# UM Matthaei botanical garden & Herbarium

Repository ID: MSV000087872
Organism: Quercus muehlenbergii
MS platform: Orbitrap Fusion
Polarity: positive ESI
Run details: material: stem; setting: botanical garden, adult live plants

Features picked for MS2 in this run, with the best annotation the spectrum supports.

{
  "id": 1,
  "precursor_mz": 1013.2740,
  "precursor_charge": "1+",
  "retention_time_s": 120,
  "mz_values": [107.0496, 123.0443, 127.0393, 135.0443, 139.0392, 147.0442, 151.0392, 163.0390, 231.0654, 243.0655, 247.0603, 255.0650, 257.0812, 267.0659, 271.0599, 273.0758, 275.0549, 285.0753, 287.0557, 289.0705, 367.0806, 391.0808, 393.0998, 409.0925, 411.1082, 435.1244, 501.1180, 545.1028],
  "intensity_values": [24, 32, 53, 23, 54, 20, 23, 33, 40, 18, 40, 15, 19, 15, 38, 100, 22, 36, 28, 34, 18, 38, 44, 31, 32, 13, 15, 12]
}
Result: Likely formula C51H48O22 ([M+H]+, ion C51H49O22+). Class: Flavonoids. (p = 0.94).
Peak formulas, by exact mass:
107.0496 C7H7O+
123.0443 C7H7O2+
127.0393 C6H7O3+
135.0443 C8H7O2+
139.0392 C7H7O3+
147.0442 C9H7O2+
151.0392 C8H7O3+
163.0390 C9H7O3+
231.0654 C13H11O4+
243.0655 C14H11O4+
247.0603 C13H11O5+
255.0650 C15H11O4+
257.0812 C15H13O4+
267.0659 C16H11O4+
271.0599 C15H11O5+
273.0758 C15H13O5+
275.0549 C14H11O6+
285.0753 C16H13O5+
287.0557 C15H11O6+
289.0705 C15H13O6+
367.0806 C20H15O7+
391.0808 C22H15O7+
409.0925 C22H17O8+
411.1082 C22H19O8+
435.1244 C28H19O5+
501.1180 C28H21O9+

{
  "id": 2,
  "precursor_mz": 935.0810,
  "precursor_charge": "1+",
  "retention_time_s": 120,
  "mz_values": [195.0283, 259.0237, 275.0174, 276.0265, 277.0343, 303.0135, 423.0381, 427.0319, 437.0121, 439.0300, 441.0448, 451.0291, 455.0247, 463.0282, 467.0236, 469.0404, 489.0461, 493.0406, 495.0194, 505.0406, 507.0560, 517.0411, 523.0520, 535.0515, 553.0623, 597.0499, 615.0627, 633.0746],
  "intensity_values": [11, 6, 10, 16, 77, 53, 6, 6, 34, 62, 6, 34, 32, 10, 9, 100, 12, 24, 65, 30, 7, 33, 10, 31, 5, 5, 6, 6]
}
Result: Likely formula C41H26O26 ([M+H]+, ion C41H27O26+). Class: Tannins. (p = 0.98).
Peak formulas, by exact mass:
195.0283 C9H7O5+
259.0237 C13H7O6+
276.0265 C13H8O7+•
277.0343 C13H9O7+
427.0319 C20H11O11+
439.0300 C21H11O11+
441.0448 C21H13O11+
455.0247 C21H11O12+
469.0404 C22H13O12+
489.0461 C25H13O11+
493.0406 C24H13O12+
505.0406 C25H13O12+
507.0560 C25H15O12+
523.0520 C25H15O13+
535.0515 C26H15O13+
553.0623 C26H17O14+
597.0499 C27H17O16+
615.0627 C27H19O17+
Structure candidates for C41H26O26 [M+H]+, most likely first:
Castalagin, O=C1OCC2OC(=O)c3cc(O)c(O)c(O)c3-c3c(O)c(O)c(O)c4c3C(=O)OC(C2OC(=O)c2cc(O)c(O)c(O)c2-c2c1cc(O)c(O)c2O)C1OC(=O)c2c-4c(O)c(O)c(O)c2C1O, p=0.48
O=C1OCC2OC(=O)c3cc(O)c(O)c(O)c3-c3c(O)c(O)c(O)c4c3C(=O)OC(C2OC(=O)c2cc(O)c(O)c(O)c2-c2cc1c(O)c(O)c2O)C1OC(=O)c2c-4c(O)c(O)c(O)c2C1O, p=0.06
O=C1OC2C(COC(=O)c3cc(O)c(O)c(O)c3-c3cc1c(O)c(O)c3O)OC(=O)c1cc(O)c(O)c(O)c1-c1c(O)c(O)c(O)c3c1C(=O)OC2C1OC(=O)c2c-3c(O)c(O)c(O)c2C1O, p=0.04
none of these, p=0.42

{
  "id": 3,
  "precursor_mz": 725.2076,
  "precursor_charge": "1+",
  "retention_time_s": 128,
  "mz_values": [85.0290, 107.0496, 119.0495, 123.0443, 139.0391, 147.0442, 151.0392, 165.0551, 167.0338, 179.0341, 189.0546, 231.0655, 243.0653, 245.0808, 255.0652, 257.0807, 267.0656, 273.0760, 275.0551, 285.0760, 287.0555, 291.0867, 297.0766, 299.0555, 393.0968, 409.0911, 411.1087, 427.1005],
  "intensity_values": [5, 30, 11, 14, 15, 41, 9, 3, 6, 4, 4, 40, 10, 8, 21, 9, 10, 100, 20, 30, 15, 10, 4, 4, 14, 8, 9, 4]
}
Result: Likely formula C36H36O16 ([M+H]+, ion C36H37O16+). Class: Flavonoids. (p = 1.00).
Peak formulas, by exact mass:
85.0290 C4H5O2+
107.0496 C7H7O+
119.0495 C8H7O+
123.0443 C7H7O2+
139.0391 C7H7O3+
147.0442 C9H7O2+
151.0392 C8H7O3+
167.0338 C8H7O4+
231.0655 C13H11O4+
243.0653 C14H11O4+
245.0808 C14H13O4+
255.0652 C15H11O4+
257.0807 C15H13O4+
267.0656 C16H11O4+
273.0760 C15H13O5+
275.0551 C14H11O6+
285.0760 C16H13O5+
287.0555 C15H11O6+
291.0867 C15H15O6+
393.0968 C22H17O7+
409.0911 C22H17O8+
411.1087 C22H19O8+
Structure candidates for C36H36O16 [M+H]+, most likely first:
OCC1OC(OC2Cc3c(O)cc(O)c(C4c5c(O)cc(O)cc5OC(c5ccc(O)cc5)C4O)c3OC2c2ccc(O)c(O)c2)C(O)C(O)C1O, p=0.09
OCC1OC(OC2C(c3ccc(O)cc3)Oc3cc(O)cc(O)c3C2c2c(O)cc(O)c3c2OC(c2ccc(O)c(O)c2)C(O)C3)C(O)C(O)C1O, p=0.04
none of these, p=0.87

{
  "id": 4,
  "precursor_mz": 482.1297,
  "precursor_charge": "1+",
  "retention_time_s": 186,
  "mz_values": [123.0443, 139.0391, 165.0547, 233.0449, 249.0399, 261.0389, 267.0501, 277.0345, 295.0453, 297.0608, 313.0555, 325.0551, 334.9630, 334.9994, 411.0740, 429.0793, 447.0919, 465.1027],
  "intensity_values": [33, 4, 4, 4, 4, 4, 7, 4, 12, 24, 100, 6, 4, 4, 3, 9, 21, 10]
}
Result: Likely formula C21H20O12 ([M+NH4]+, ion C21H24NO12+). Class: Flavonoids. (p = 0.99).
Peak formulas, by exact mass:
123.0443 C7H7O2+
165.0547 C9H9O3+
249.0399 C12H9O6+
261.0389 C13H9O6+
267.0501 C12H11O7+
295.0453 C13H11O8+ (loss of C8H13NO4)
297.0608 C13H13O8+ (loss of C8H11NO4)
313.0555 C13H13O9+ (loss of C8H11NO3)
325.0551 C14H13O9+ (loss of C7H11NO3)
447.0919 C21H19O11+ (loss of H2O + NH3)
465.1027 C21H21O12+ (loss of NH3)

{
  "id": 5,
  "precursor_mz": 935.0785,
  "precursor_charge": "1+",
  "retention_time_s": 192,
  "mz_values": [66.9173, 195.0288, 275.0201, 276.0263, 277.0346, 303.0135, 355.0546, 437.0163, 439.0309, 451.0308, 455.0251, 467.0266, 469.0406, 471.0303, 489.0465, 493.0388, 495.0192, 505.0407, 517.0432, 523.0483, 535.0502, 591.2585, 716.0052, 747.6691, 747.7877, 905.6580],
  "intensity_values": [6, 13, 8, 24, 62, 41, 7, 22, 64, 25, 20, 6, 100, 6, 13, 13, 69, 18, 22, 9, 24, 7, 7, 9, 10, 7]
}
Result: Likely formula C41H26O26 ([M+H]+, ion C41H27O26+). Class: Tannins. (p = 0.97).
Peak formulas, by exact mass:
195.0288 C9H7O5+
275.0201 C13H7O7+
276.0263 C13H8O7+•
277.0346 C13H9O7+
439.0309 C21H11O11+
455.0251 C21H11O12+
469.0406 C22H13O12+
489.0465 C25H13O11+
493.0388 C24H13O12+
505.0407 C25H13O12+
535.0502 C26H15O13+
Structure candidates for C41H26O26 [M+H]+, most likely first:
Castalagin, O=C1OCC2OC(=O)c3cc(O)c(O)c(O)c3-c3c(O)c(O)c(O)c4c3C(=O)OC(C2OC(=O)c2cc(O)c(O)c(O)c2-c2c1cc(O)c(O)c2O)C1OC(=O)c2c-4c(O)c(O)c(O)c2C1O, p=0.48
O=C1OCC2OC(=O)c3cc(O)c(O)c(O)c3-c3c(O)c(O)c(O)c4c3C(=O)OC(C2OC(=O)c2cc(O)c(O)c(O)c2-c2cc1c(O)c(O)c2O)C1OC(=O)c2c-4c(O)c(O)c(O)c2C1O, p=0.06
O=C1OC2C(COC(=O)c3cc(O)c(O)c(O)c3-c3cc1c(O)c(O)c3O)OC(=O)c1cc(O)c(O)c(O)c1-c1c(O)c(O)c(O)c3c1C(=O)OC2C1OC(=O)c2c-3c(O)c(O)c(O)c2C1O, p=0.04
none of these, p=0.42

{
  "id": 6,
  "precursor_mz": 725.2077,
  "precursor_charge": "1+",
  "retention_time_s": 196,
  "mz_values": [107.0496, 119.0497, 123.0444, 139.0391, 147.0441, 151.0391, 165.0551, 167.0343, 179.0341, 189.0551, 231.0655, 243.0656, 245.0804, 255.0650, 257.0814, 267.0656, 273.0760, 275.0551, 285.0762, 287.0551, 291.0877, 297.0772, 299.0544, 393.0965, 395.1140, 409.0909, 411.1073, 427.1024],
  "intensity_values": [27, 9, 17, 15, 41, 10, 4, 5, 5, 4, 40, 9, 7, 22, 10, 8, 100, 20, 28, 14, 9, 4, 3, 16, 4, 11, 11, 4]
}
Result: Likely formula C36H36O16 ([M+H]+, ion C36H37O16+). Class: Flavonoids. (p = 1.00).
Peak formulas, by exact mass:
107.0496 C7H7O+
119.0497 C8H7O+
123.0444 C7H7O2+
139.0391 C7H7O3+
147.0441 C9H7O2+
151.0391 C8H7O3+
165.0551 C9H9O3+
167.0343 C8H7O4+
179.0341 C9H7O4+
231.0655 C13H11O4+
243.0656 C14H11O4+
245.0804 C14H13O4+
255.0650 C15H11O4+
257.0814 C15H13O4+
267.0656 C16H11O4+
273.0760 C15H13O5+
275.0551 C14H11O6+
285.0762 C16H13O5+
287.0551 C15H11O6+
291.0877 C15H15O6+
297.0772 C17H13O5+
393.0965 C22H17O7+
395.1140 C22H19O7+
409.0909 C22H17O8+
411.1073 C22H19O8+
Structure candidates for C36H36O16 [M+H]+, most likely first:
OCC1OC(OC2Cc3c(O)cc(O)c(C4c5c(O)cc(O)cc5OC(c5ccc(O)cc5)C4O)c3OC2c2ccc(O)c(O)c2)C(O)C(O)C1O, p=0.09
OCC1OC(OC2C(c3ccc(O)cc3)Oc3cc(O)cc(O)c3C2c2c(O)cc(O)c3c2OC(c2ccc(O)c(O)c2)C(O)C3)C(O)C(O)C1O, p=0.04
none of these, p=0.87

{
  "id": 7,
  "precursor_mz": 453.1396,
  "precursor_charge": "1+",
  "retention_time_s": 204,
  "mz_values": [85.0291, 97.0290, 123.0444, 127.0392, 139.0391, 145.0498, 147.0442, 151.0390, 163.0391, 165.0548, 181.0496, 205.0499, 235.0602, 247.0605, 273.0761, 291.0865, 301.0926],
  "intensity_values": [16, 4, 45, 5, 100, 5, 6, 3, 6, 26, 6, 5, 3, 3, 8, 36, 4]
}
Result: Likely formula C21H24O11 ([M+H]+, ion C21H25O11+). Class: Flavonoids. (p = 0.97).
Peak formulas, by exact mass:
85.0291 C4H5O2+
97.0290 C5H5O2+
123.0444 C7H7O2+
127.0392 C6H7O3+
139.0391 C7H7O3+
145.0498 C6H9O4+
147.0442 C9H7O2+
163.0391 C9H7O3+
165.0548 C9H9O3+
181.0496 C9H9O4+
205.0499 C11H9O4+
273.0761 C15H13O5+ (loss of C6H12O6)
291.0865 C15H15O6+ (loss of C6H10O5)
301.0926 C13H17O8+ (loss of C8H8O3)
Structure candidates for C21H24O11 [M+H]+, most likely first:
Catechin 7-O-glucopyranoside, OCC1OC(Oc2cc(O)c3c(c2)OC(c2ccc(O)c(O)c2)C(O)C3)C(O)C(O)C1O, p=0.50
Catechin-5-O-glucoside, OCC1OC(Oc2cc(O)cc3c2CC(O)C(c2ccc(O)c(O)c2)O3)C(O)C(O)C1O, p=0.17
Catechin 4'-O-glucopyranoside, OCC1OC(Oc2ccc(C3Oc4cc(O)cc(O)c4CC3O)cc2O)C(O)C(O)C1O, p=0.07
Catechin 3'-glucoside, OCC1OC(Oc2cc(C3Oc4cc(O)cc(O)c4CC3O)ccc2O)C(O)C(O)C1O, p=0.05
none of these, p=0.21

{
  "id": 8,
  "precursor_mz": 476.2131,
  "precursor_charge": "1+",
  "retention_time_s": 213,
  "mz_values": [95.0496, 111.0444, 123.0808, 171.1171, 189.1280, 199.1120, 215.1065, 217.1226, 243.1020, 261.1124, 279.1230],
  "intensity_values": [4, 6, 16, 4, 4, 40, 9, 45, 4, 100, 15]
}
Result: Likely formula C21H30O11 ([M+NH4]+, ion C21H34NO11+). Class: Prenol lipids. (p = 0.99).
Peak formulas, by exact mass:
111.0444 C6H7O2+
123.0808 C8H11O+
189.1280 C13H17O+
199.1120 C14H15O+
215.1065 C14H15O2+
217.1226 C14H17O2+
261.1124 C15H17O4+
279.1230 C15H19O5+ (loss of C6H15NO6)
Structure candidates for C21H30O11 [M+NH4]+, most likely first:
CC(C=CC1(O)C2(C)CC(OC3OC(CO)C(O)C(O)C3O)CC1(C)C(=O)O2)=CC(=O)O, p=0.15
CC(C=CC1(O)C2(C)CC(OCC3OC(O)C(O)C(O)C3O)CC1(C)C(=O)O2)=CC(=O)O, p=0.10
CC1C(OC2OC(CO)C(O)C(O)C2O)CCC2(C)C(O)c3ccoc3C(O)(C(=O)O)C12, p=0.06
none of these, p=0.69

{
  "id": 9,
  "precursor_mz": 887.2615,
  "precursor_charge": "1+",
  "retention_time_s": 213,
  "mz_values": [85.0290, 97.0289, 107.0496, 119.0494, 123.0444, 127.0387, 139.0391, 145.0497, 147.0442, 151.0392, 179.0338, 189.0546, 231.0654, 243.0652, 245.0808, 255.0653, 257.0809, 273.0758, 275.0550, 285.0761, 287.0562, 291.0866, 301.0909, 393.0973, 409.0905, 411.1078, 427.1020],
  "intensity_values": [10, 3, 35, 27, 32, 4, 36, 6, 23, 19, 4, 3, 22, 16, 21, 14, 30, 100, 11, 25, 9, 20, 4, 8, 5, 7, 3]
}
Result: Ion formula C42H47O21+; adduct and structure open. Class: Flavonoids. (p = 0.94).
Peak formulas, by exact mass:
85.0290 C4H5O2+
107.0496 C7H7O+
119.0494 C8H7O+
123.0444 C7H7O2+
139.0391 C7H7O3+
145.0497 C6H9O4+
147.0442 C9H7O2+
151.0392 C8H7O3+
231.0654 C13H11O4+
243.0652 C14H11O4+
245.0808 C14H13O4+
255.0653 C15H11O4+
257.0809 C15H13O4+
273.0758 C15H13O5+
275.0550 C14H11O6+
285.0761 C16H13O5+
287.0562 C15H11O6+
291.0866 C15H15O6+
301.0909 C13H17O8+
393.0973 C22H17O7+
409.0905 C22H17O8+
411.1078 C22H19O8+

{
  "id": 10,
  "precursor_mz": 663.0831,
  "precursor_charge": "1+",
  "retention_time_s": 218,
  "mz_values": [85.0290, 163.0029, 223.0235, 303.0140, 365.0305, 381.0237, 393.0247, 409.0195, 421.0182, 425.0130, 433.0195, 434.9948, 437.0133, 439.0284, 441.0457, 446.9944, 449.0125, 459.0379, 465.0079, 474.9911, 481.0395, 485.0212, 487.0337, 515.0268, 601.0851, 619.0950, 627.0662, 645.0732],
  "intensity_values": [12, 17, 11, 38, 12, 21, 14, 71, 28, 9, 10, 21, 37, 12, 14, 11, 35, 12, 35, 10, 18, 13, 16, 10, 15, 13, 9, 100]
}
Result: Tentative composition C28H23O19+. (p = 0.89).
Peak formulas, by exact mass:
85.0290 C4H5O2+
223.0235 C10H7O6+
439.0284 C21H11O11+
441.0457 C21H13O11+
481.0395 C23H13O12+ (loss of C5H10O7)
485.0212 C18H13O16+ (loss of C10H10O3)
487.0337 C18H15O16+ (loss of C10H8O3)
601.0851 C27H21O16+ (loss of CH2O3)
619.0950 C27H23O17+ (loss of CO2)
645.0732 C28H21O18+ (loss of H2O)

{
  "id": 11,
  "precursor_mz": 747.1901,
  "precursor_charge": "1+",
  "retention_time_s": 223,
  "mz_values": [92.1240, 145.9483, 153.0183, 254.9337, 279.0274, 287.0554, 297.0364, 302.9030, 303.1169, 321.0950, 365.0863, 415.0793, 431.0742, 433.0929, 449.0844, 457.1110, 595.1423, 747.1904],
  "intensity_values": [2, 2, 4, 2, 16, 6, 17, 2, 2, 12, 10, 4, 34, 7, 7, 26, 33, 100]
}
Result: Likely formula C36H36O16 ([M+Na]+, ion C36H36NaO16+). Class: Flavonoids. (p = 0.96).
Peak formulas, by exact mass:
153.0183 C7H5O4+
279.0274 C14H8NaO5+
287.0554 C15H11O6+
297.0364 C14H10NaO6+
303.1169 C24H15+
321.0950 C14H18NaO7+
415.0793 C22H16NaO7+
431.0742 C22H16NaO8+
433.0929 C24H17O8+
449.0844 C22H18NaO9+
747.1904 C36H36NaO16+ (precursor)
Structure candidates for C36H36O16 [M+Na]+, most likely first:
CC1OC(OC2C(c3ccc(O)c(O)c3)Oc3cc(O)cc(O)c3C2c2c(O)cc(O)c3c2OC(c2ccc(O)c(O)c2)C(O)C3)C(O)C(O)C1O, p=0.10
none of these, p=0.90

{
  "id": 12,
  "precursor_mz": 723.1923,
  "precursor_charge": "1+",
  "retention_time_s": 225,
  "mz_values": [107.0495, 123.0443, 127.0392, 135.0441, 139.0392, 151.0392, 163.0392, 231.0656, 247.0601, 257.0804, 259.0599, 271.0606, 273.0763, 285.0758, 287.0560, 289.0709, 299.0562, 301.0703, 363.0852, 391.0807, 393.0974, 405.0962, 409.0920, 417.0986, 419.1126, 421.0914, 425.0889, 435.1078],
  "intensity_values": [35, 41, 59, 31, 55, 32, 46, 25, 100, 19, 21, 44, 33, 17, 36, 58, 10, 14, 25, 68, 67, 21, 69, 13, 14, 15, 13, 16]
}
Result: Likely formula C36H34O16 ([M+H]+, ion C36H35O16+). Class: Flavonoids. (p = 0.92).
Peak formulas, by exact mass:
107.0495 C7H7O+
123.0443 C7H7O2+
127.0392 C6H7O3+
135.0441 C8H7O2+
139.0392 C7H7O3+
151.0392 C8H7O3+
163.0392 C9H7O3+
231.0656 C13H11O4+
247.0601 C13H11O5+
257.0804 C15H13O4+
259.0599 C14H11O5+
271.0606 C15H11O5+
273.0763 C15H13O5+
285.0758 C16H13O5+
287.0560 C15H11O6+
289.0709 C15H13O6+
299.0562 C16H11O6+
301.0703 C16H13O6+
363.0852 C21H15O6+
391.0807 C22H15O7+
393.0974 C22H17O7+
405.0962 C23H17O7+
409.0920 C22H17O8+
417.0986 C24H17O7+
419.1126 C24H19O7+
421.0914 C23H17O8+
425.0889 C22H17O9+
435.1078 C24H19O8+
Structure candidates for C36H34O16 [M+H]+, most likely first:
OCC1OC(OC2=Cc3c(O)cc(O)c(C4c5c(O)cc(O)cc5OC(c5ccc(O)c(O)c5)C4O)c3OC2c2ccc(O)cc2)C(O)C(O)C1O, p=0.21
none of these, p=0.79

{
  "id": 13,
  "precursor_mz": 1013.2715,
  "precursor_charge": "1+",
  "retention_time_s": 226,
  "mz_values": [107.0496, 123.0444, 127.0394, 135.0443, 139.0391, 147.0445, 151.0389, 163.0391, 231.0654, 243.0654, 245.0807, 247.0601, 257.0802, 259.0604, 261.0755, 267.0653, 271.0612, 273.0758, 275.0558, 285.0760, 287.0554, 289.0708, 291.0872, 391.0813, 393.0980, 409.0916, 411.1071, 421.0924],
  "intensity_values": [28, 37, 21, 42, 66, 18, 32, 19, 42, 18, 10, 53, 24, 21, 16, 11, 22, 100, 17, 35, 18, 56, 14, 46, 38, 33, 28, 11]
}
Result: Likely formula C51H48O22 ([M+H]+, ion C51H49O22+). Class: Flavonoids. (p = 0.94).
Peak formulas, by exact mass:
107.0496 C7H7O+
123.0444 C7H7O2+
127.0394 C6H7O3+
135.0443 C8H7O2+
139.0391 C7H7O3+
147.0445 C9H7O2+
151.0389 C8H7O3+
163.0391 C9H7O3+
231.0654 C13H11O4+
243.0654 C14H11O4+
245.0807 C14H13O4+
247.0601 C13H11O5+
257.0802 C15H13O4+
259.0604 C14H11O5+
261.0755 C14H13O5+
267.0653 C16H11O4+
271.0612 C15H11O5+
273.0758 C15H13O5+
275.0558 C14H11O6+
285.0760 C16H13O5+
287.0554 C15H11O6+
289.0708 C15H13O6+
291.0872 C15H15O6+
391.0813 C22H15O7+
393.0980 C22H17O7+
409.0916 C22H17O8+
411.1071 C22H19O8+
421.0924 C23H17O8+

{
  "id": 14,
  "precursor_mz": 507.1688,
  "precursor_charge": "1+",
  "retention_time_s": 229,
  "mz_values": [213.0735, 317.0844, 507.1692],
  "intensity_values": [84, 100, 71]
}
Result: Likely formula C19H32O14 ([M+Na]+, ion C19H32NaO14+). (p = 0.97).
Peak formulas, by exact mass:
213.0735 C8H14NaO5+
317.0844 C11H18NaO9+ (loss of C8H14O5)
507.1692 C19H32NaO14+ (precursor)

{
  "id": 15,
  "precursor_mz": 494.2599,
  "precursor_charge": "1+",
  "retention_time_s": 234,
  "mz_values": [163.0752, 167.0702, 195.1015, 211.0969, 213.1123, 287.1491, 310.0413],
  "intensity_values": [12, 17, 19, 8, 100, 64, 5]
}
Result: Likely formula C22H36O11 ([M+NH4]+, ion C22H40NO11+). (p = 0.75).
Peak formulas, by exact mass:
163.0752 C10H11O2+
167.0702 C9H11O3+
195.1015 C11H15O3+
211.0969 C11H15O4+
213.1123 C11H17O4+
287.1491 C14H23O6+
310.0413 C9H12NO11+ (loss of C13H28)

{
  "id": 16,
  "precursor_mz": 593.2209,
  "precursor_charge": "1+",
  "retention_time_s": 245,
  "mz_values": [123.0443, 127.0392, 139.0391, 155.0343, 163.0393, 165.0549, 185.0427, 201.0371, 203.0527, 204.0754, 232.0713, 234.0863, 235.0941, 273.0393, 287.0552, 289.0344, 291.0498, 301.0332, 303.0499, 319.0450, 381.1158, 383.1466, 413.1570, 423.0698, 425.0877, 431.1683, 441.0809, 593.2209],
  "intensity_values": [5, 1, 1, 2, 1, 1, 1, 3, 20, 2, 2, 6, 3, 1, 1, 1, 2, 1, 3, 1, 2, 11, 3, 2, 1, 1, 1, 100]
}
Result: Likely formula C27H38O13 ([M+Na]+, ion C27H38NaO13+). (p = 0.91).
Peak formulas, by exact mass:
123.0443 C7H7O2+
127.0392 C6H7O3+
139.0391 C7H7O3+
155.0343 C7H7O4+
163.0393 C9H7O3+
185.0427 C6H10NaO5+
201.0371 C6H10NaO6+
203.0527 C6H12NaO6+
232.0713 C11H13NaO4+•
234.0863 C11H15NaO4+•
235.0941 C11H16NaO4+
273.0393 C14H9O6+
287.0552 C15H11O6+
289.0344 C14H9O7+
291.0498 C14H11O7+
303.0499 C15H11O7+
381.1158 C16H22NaO9+
383.1466 C20H24NaO6+
413.1570 C21H26NaO7+ (loss of C6H12O6)
593.2209 C27H38NaO13+ (precursor)
Structure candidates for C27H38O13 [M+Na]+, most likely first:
COc1cc(CCCO)ccc1OC(CO)C(OC1OC(CO)C(O)C(O)C1O)c1cc(OC)c(O)c(OC)c1 (in silico), p=0.06
Rourinoside, COc1cc(C(OC2OC(CO)C(O)C(O)C2O)C(CO)Oc2c(OC)cc(CCCO)cc2OC)ccc1O, p=0.05
none of these, p=0.89

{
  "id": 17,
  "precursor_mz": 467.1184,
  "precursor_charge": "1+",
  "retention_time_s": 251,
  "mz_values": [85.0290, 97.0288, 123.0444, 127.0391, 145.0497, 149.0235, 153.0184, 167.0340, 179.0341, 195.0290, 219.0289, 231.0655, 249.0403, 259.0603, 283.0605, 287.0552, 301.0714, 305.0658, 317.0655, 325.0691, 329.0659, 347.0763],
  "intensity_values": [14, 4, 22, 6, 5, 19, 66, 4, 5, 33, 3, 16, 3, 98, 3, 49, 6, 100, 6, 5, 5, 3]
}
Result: [M+H]+ of C21H22O12. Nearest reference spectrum Taxifolin 7-glucoside, O=C1c2c(O)cc(OC3OC(CO)C(O)C(O)C3O)cc2OC(c2ccc(O)c(O)c2)C1O; the fit is partial, so an isomer is as likely. Could also be Taxifolin-3-glucoside (O=C1c2c(O)cc(O)cc2OC(c2ccc(O)c(O)c2)C1OC1OC(CO)C(O)C(O)C1O). (Phenylpropanoids and polyketides > Flavonoids).
Peak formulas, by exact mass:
123.0444 C7H7O2+
149.0235 C8H5O3+
153.0184 C7H5O4+
195.0290 C9H7O5+
231.0655 C13H11O4+
259.0603 C14H11O5+
287.0552 C15H11O6+ (loss of C6H12O6)
305.0658 C15H13O7+ (loss of C6H10O5)

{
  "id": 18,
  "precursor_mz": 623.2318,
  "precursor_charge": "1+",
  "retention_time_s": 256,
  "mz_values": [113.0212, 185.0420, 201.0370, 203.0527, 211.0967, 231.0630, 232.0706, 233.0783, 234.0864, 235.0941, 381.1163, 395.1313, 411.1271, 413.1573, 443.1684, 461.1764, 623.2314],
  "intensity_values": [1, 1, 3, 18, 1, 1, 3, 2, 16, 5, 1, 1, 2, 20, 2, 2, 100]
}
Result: Likely formula C28H40O14 ([M+Na]+, ion C28H40NaO14+). Class: Lignan glycosides. (p = 0.99).
Peak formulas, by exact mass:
113.0212 C3H6NaO3+
201.0370 C6H10NaO6+
203.0527 C6H12NaO6+
211.0967 C11H15O4+
232.0706 C11H13NaO4+•
233.0783 C11H14NaO4+
234.0864 C11H15NaO4+•
235.0941 C11H16NaO4+
413.1573 C21H26NaO7+
443.1684 C22H28NaO8+ (loss of C6H12O6)
461.1764 C22H30NaO9+ (loss of C6H10O5)
623.2314 C28H40NaO14+ (precursor)
Structure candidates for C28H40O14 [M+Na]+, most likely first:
COc1cc(C(OC2OC(CO)C(O)C(O)C2O)C(CO)Oc2c(OC)cc(CCCO)cc2OC)cc(OC)c1O (in silico), p=0.19
none of these, p=0.81

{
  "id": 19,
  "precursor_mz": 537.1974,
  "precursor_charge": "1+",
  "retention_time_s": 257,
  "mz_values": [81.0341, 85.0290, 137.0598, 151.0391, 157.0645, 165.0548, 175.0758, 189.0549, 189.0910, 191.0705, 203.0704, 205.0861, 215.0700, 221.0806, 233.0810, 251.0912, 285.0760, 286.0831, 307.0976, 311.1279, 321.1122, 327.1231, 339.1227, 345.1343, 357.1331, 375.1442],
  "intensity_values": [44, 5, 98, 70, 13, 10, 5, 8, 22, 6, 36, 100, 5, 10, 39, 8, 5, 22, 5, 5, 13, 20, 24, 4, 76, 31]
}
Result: Likely formula C26H32O12 ([M+H]+, ion C26H33O12+). Class: Lignan glycosides. (p = 0.98).
Peak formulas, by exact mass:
81.0341 C5H5O+
85.0290 C4H5O2+
137.0598 C8H9O2+
151.0391 C8H7O3+
157.0645 C11H9O+
165.0548 C9H9O3+
175.0758 C11H11O2+
189.0549 C11H9O3+
189.0910 C12H13O2+
191.0705 C11H11O3+
203.0704 C12H11O3+
205.0861 C12H13O3+
215.0700 C13H11O3+
221.0806 C12H13O4+
233.0810 C13H13O4+
251.0912 C13H15O5+
285.0760 C16H13O5+
286.0831 C16H14O5+•
311.1279 C19H19O4+
327.1231 C19H19O5+
339.1227 C20H19O5+ (loss of C6H14O7)
345.1343 C19H21O6+ (loss of C7H12O6)
357.1331 C20H21O6+ (loss of C6H12O6)
375.1442 C20H23O7+ (loss of C6H10O5)
Structure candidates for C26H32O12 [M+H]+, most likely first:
1-Hydroxypinoresinol 1-O-glucoside, COc1cc(C2OCC3(OC4OC(CO)C(O)C(O)C4O)C(c4ccc(O)c(OC)c4)OCC23)ccc1O, p=0.22
COc1cc(C2OCC(C(=O)c3ccc(OC4OC(CO)C(O)C(O)C4O)c(OC)c3)C2CO)ccc1O, p=0.07
none of these, p=0.71

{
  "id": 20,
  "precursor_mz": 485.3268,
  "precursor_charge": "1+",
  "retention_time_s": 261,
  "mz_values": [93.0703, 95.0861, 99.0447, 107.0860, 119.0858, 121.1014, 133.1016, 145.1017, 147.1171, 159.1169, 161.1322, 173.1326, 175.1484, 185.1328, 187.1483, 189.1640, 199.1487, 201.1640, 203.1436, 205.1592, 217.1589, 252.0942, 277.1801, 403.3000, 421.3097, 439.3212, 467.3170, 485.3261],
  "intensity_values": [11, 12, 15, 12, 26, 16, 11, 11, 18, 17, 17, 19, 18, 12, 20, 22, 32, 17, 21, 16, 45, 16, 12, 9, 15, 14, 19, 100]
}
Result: Ion formula C30H45O5+; adduct and structure open. Class: Prenol lipids. (p = 1.00).
Peak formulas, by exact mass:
93.0703 C7H9+
95.0861 C7H11+
99.0447 C5H7O2+
107.0860 C8H11+
119.0858 C9H11+
121.1014 C9H13+
133.1016 C10H13+
145.1017 C11H13+
147.1171 C11H15+
159.1169 C12H15+
161.1322 C12H17+
173.1326 C13H17+
175.1484 C13H19+
185.1328 C14H17+
187.1483 C14H19+
189.1640 C14H21+
199.1487 C15H19+
201.1640 C15H21+
203.1436 C14H19O+
205.1592 C14H21O+
217.1589 C15H21O+
277.1801 C17H25O3+
403.3000 C29H39O+ (loss of CH6O4)
421.3097 C29H41O2+ (loss of CH2O2 + H2O)
439.3212 C29H43O3+ (loss of CH2O2)
467.3170 C30H43O4+ (loss of H2O)
485.3261 C30H45O5+ (precursor)

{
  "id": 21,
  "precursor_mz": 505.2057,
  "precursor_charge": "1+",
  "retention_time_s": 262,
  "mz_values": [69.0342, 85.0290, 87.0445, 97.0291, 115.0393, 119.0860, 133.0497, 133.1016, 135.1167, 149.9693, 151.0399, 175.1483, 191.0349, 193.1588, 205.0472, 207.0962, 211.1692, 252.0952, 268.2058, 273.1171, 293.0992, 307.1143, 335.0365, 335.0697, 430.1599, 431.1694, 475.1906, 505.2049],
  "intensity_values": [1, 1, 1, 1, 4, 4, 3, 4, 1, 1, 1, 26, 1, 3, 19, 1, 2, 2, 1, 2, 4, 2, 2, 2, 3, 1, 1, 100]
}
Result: Likely formula C24H34O10 ([M+Na]+, ion C24H34NaO10+). (p = 0.98).
Peak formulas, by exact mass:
85.0290 C4H5O2+
87.0445 C4H7O2+
97.0291 C5H5O2+
115.0393 C5H7O3+
119.0860 C9H11+
133.0497 C5H9O4+
133.1016 C10H13+
151.0399 C8H7O3+
175.1483 C13H19+
191.0349 C10H7O4+
193.1588 C13H21O+
205.0472 C9H10NaO4+
211.1692 C13H23O2+
273.1171 C9H21O9+
293.0992 C13H18NaO6+
307.1143 C14H20NaO6+ (loss of C10H14O4)
335.0365 C13H12NaO9+ (loss of C11H22O)
430.1599 C21H27NaO8+•
505.2049 C24H34NaO10+ (precursor)
Structure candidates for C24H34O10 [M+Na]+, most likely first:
COc1cc(C(O)C(CO)Oc2c(OC)cc(CCCO)cc2OC)ccc1OC(CO)CO, p=0.07
COc1cc(CCCO)cc(OC(CO)C(O)c2cc(OC)c(OC(CO)CO)c(OC)c2)c1, p=0.03
none of these, p=0.90

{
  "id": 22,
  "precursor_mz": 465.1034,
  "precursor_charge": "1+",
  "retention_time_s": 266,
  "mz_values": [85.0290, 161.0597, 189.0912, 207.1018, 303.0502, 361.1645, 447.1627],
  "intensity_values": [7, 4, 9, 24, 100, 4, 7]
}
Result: C21H20O12, [M+H]+: Hyperoside or an isomer (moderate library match). O=c1c(OC2OC(CO)C(O)C(O)C2O)c(-c2ccc(O)c(O)c2)oc2cc(O)cc(O)c12 Could also be Isoquercitroside (O=c1c(OC2OC(C(O)CO)C(O)C2O)c(-c2ccc(O)c(O)c2)oc2cc(O)cc(O)c12). Compound class: Phenylpropanoids and polyketides > Flavonoids.
Peak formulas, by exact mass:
85.0290 C4H5O2+
303.0502 C15H11O7+ (loss of C6H10O5)
